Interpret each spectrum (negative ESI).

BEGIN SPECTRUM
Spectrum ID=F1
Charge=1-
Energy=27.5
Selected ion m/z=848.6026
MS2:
peak 89.025 I=100.0 (C3H5O3-)
peak 281.249 I=18.4 (C18H33O2-)
peak 91.975 I=9.5
peak 255.234 I=4.1 (C16H31O2-)
peak 698.017 I=3.2
peak 703.178 I=2.9
peak 735.036 I=2.7
peak 494.447 I=2.5
peak 130.052 I=2.4
END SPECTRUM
The ion is C45H87NO11P-. This ion alone may not settle the call. Estimated probability 0.93. It comes off at 10.6 min.

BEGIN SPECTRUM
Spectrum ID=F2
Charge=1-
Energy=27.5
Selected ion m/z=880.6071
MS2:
peak 303.233 I=100.0 (C20H31O2-)
peak 304.237 I=65.6
peak 309.280 I=44.8 (C20H37O2-)
peak 91.978 I=35.2
peak 310.283 I=34.1
peak 91.972 I=18.8
peak 821.591 I=10.9 (C47H84NO8P-•)
peak 168.045 I=9.3 (C4H11NO4P-)
peak 535.362 I=8.9 (C31H51O7-)
peak 224.070 I=7.4 (C7H15NO5P-)
peak 330.254 I=6.7
peak 259.244 I=6.6 (C19H31-)
peak 329.248 I=6.3 (C22H33O2-)
peak 502.510 I=4.4
END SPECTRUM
C49H87NO10P-; most likely C48H86NO8P as [M+HCOO]-. No structure assigned. Estimated probability 0.93. It comes off at 10.9 min.

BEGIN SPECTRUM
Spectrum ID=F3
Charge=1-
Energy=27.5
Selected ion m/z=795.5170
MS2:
peak 303.233 I=100.0 (C20H31O2-)
peak 304.237 I=80.1
peak 283.264 I=62.2 (C18H35O2-)
peak 284.268 I=40.4
peak 259.243 I=9.2 (C19H31-)
peak 168.044 I=8.0
peak 260.247 I=6.8
peak 509.344 I=6.3 (C29H50O5P-)
peak 224.070 I=5.8
peak 508.340 I=4.4
peak 91.977 I=3.2
peak 78.959 I=3.1
peak 205.196 I=2.8
END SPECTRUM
C44H76O10P-; most likely C44H77O10P as [M-H]-. No structure assigned. Likely class: Glycerophospholipids. Estimated probability 0.94. It comes off at 11.0 min.

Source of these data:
Mass spectrometer: Thermo Q Exactive Orbitrap
Run type: pooled QC
Sample: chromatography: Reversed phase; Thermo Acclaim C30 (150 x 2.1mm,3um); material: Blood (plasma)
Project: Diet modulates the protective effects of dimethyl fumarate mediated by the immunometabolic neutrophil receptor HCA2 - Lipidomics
